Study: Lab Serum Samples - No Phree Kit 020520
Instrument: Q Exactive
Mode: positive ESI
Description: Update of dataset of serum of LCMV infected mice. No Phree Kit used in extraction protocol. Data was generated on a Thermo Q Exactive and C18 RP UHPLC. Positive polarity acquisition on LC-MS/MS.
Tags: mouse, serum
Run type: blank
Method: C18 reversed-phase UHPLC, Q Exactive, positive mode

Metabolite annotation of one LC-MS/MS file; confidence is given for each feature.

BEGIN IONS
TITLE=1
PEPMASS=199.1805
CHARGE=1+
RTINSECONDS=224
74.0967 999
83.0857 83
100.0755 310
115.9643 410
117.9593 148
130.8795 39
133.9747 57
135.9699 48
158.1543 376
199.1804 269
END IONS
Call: Ion formula C11H23N2O+; adduct and structure open. Class: Organic carbonic acids and derivatives.
Annotated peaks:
  199.1804 C11H23N2O+ (precursor)
  158.1543 C9H20NO+
  100.0755 C5H10NO+
  83.0857 C6H11+
  74.0967 C4H12N+

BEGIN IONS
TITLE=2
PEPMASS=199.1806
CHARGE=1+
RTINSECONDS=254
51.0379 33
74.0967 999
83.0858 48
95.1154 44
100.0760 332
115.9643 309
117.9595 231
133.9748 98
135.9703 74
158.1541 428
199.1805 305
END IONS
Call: Ion formula C11H23N2O+; adduct and structure open.
Annotated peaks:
  199.1805 C11H23N2O+ (precursor)
  158.1541 C9H20NO+
  100.0760 C5H10NO+
  83.0858 C6H11+
  74.0967 C4H12N+

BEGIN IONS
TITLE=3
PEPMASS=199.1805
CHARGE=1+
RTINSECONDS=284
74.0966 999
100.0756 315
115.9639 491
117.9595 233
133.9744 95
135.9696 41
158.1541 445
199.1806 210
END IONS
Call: Ion formula C11H23N2O+; adduct and structure open. Class: Organic carbonic acids and derivatives.
Annotated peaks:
  199.1806 C11H23N2O+ (precursor)
  158.1541 C9H20NO+
  100.0756 C5H10NO+
  74.0966 C4H12N+

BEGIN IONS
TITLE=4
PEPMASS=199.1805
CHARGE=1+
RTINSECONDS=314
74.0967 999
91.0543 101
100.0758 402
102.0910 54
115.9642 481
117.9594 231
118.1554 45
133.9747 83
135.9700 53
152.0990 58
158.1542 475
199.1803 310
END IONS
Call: Ion formula C11H23N2O+; adduct and structure open.
Annotated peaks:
  199.1803 C11H23N2O+ (precursor)
  158.1542 C9H20NO+
  102.0910 C5H12NO+
  100.0758 C5H10NO+
  91.0543 C7H7+
  74.0967 C4H12N+

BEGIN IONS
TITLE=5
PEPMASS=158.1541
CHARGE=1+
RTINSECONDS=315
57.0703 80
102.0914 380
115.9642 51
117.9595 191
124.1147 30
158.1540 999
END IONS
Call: Ion formula C9H20NO+; adduct and structure open. Possibly formed in the source.
Annotated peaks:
  158.1540 C9H20NO+ (precursor)
  102.0914 C5H12NO+
  57.0703 C4H9+

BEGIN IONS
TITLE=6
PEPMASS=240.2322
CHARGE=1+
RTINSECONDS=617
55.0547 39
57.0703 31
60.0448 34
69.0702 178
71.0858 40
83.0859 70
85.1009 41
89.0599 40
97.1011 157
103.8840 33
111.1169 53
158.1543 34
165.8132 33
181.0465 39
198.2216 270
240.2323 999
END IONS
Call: Ion formula C15H30NO+; adduct and structure open.
Annotated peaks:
  240.2323 C15H30NO+ (precursor)
  198.2216 C13H28N+
  158.1543 C9H20NO+
  111.1169 C8H15+
  97.1011 C7H13+
  85.1009 C6H13+
  83.0859 C6H11+
  71.0858 C5H11+
  69.0702 C5H9+
  60.0448 C2H6NO+
  57.0703 C4H9+
  55.0547 C4H7+

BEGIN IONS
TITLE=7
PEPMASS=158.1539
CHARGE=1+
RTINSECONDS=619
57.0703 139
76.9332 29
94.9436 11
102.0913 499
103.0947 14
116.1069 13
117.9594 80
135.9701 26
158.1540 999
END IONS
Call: Ion C9H20NO+, likely [M+H]+ of C9H19NO; structure open.
Annotated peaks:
  158.1540 C9H20NO+ (precursor)
  102.0913 C5H12NO+
  57.0703 C4H9+

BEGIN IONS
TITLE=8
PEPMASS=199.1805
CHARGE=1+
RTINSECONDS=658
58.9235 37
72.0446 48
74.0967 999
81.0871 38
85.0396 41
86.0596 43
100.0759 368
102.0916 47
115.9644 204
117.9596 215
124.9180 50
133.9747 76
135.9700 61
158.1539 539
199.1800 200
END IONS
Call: Ion formula C11H23N2O+; adduct and structure open.
Annotated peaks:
  199.1800 C11H23N2O+ (precursor)
  158.1539 C9H20NO+
  102.0916 C5H12NO+
  100.0759 C5H10NO+
  86.0596 C4H8NO+
  85.0396 C3H5N2O+
  74.0967 C4H12N+
  72.0446 C3H6NO+

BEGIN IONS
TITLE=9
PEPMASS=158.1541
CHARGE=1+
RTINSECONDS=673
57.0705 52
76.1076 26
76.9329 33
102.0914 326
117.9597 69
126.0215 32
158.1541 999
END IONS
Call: Ion C9H20NO+, likely [M+H]+ of C9H19NO; structure open.
Annotated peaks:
  158.1541 C9H20NO+ (precursor)
  102.0914 C5H12NO+
  57.0705 C4H9+

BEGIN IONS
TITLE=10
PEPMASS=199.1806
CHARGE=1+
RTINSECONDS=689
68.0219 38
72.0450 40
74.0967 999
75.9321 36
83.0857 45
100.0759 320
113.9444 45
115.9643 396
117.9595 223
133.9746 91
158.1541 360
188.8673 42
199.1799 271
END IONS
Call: Ion formula C11H23N2O+; adduct and structure open.
Annotated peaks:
  199.1799 C11H23N2O+ (precursor)
  158.1541 C9H20NO+
  100.0759 C5H10NO+
  83.0857 C6H11+
  74.0967 C4H12N+

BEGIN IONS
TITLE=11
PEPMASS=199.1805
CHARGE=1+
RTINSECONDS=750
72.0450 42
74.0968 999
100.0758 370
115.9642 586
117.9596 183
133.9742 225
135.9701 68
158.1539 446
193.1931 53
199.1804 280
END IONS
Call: Ion formula C11H23N2O+; adduct and structure open.
Annotated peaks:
  199.1804 C11H23N2O+ (precursor)
  158.1539 C9H20NO+
  100.0758 C5H10NO+
  74.0968 C4H12N+
  72.0450 C3H6NO+

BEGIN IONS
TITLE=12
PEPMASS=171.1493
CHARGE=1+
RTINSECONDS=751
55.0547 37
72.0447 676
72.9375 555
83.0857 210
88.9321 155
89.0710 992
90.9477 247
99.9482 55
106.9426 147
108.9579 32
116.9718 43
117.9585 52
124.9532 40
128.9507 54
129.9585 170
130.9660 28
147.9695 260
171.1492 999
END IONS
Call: Ion C9H19N2O+, likely [M+H]+ of C9H18N2O; structure open.
Annotated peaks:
  171.1492 C9H19N2O+ (precursor)
  89.0710 C3H9N2O+
  83.0857 C6H11+
  72.0447 C3H6NO+
Ranked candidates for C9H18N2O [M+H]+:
  3-Cyclohexyl-1,1-dimethylurea, CN(C)C(=O)NC1CCCCC1 (0.29)
  none of these (0.71)

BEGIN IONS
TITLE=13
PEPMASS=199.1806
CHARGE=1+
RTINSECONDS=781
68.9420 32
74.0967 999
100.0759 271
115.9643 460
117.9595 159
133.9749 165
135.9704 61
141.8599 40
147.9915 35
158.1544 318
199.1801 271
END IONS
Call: Ion formula C11H23N2O+; adduct and structure open.
Annotated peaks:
  199.1801 C11H23N2O+ (precursor)
  158.1544 C9H20NO+
  100.0759 C5H10NO+
  74.0967 C4H12N+

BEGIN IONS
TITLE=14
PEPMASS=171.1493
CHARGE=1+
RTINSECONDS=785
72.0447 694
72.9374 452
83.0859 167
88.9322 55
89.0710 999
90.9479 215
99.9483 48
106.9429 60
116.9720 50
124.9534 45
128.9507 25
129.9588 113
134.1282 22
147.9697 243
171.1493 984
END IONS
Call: Ion C9H19N2O+, likely [M+H]+ of C9H18N2O; structure open.
Annotated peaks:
  171.1493 C9H19N2O+ (precursor)
  89.0710 C3H9N2O+
  83.0859 C6H11+
  72.0447 C3H6NO+
Ranked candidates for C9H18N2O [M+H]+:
  3-Cyclohexyl-1,1-dimethylurea, CN(C)C(=O)NC1CCCCC1 (0.29)
  none of these (0.71)

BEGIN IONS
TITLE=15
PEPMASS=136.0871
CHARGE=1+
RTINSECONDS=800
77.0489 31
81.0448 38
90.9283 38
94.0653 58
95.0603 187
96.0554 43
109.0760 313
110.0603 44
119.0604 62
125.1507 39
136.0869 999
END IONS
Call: Ion formula C7H10N3+; adduct and structure open.
Annotated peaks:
  136.0869 C7H10N3+ (precursor)
  119.0604 C7H7N2+
  109.0760 C6H9N2+
  96.0554 C4H6N3+
  95.0603 C5H7N2+
  94.0653 C6H8N+
  81.0448 C4H5N2+

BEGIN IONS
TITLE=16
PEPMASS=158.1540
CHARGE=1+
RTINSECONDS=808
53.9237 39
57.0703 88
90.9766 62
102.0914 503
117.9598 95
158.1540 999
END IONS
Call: Ion C9H20NO+, likely [M+H]+ of C9H19NO; structure open.
Annotated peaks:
  158.1540 C9H20NO+ (precursor)
  102.0914 C5H12NO+
  57.0703 C4H9+
Ranked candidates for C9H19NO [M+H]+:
  N,N-dibutylformamide, CCCCN(C=O)CCCC (0.30)
  N-tert-butyl-2,2-dimethylpropanamide, CC(C)(C)NC(=O)C(C)(C)C (0.05)
  none of these (0.65)

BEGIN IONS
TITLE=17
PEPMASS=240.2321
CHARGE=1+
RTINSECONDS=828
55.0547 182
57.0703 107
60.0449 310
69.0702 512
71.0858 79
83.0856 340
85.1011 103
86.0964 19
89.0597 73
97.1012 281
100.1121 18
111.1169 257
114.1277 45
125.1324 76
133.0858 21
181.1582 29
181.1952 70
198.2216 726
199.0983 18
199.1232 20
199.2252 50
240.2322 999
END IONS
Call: Ion formula C15H30NO+; adduct and structure open.
Annotated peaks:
  240.2322 C15H30NO+ (precursor)
  198.2216 C13H28N+
  181.1952 C13H25+
  125.1324 C9H17+
  114.1277 C7H16N+
  111.1169 C8H15+
  97.1012 C7H13+
  85.1011 C6H13+
  83.0856 C6H11+
  71.0858 C5H11+
  69.0702 C5H9+
  60.0449 C2H6NO+
  57.0703 C4H9+
  55.0547 C4H7+

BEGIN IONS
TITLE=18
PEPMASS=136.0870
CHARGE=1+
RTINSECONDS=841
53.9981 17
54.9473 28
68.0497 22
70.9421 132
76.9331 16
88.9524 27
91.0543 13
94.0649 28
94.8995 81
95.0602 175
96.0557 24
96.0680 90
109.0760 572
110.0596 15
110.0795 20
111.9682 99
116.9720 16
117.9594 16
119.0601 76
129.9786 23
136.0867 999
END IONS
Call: Ion formula C7H10N3+; adduct and structure open.
Annotated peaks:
  136.0867 C7H10N3+ (precursor)
  119.0601 C7H7N2+
  109.0760 C6H9N2+
  96.0557 C4H6N3+
  95.0602 C5H7N2+
  94.0649 C6H8N+

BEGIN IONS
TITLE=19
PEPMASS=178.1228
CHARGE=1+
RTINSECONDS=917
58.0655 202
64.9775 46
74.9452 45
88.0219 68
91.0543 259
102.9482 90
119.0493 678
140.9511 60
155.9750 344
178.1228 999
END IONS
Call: Ion formula C11H16NO+; adduct and structure open.
Annotated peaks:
  178.1228 C11H16NO+ (precursor)
  119.0493 C8H7O+
  91.0543 C7H7+
  58.0655 C3H8N+
Ranked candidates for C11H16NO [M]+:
  trimethyl(phenacyl)azanium, C[N+](C)(C)CC(=O)c1ccccc1 (0.23)
  (3-formylphenyl)methyl-trimethylazanium, C[N+](C)(C)Cc1cccc(C=O)c1 (0.18)
  (2-formylphenyl)methyl-trimethylazanium, C[N+](C)(C)Cc1ccccc1C=O (0.17)
  (4-formylphenyl)methyl-trimethylazanium, C[N+](C)(C)Cc1ccc(C=O)cc1 (0.04)
  none of these (0.38)
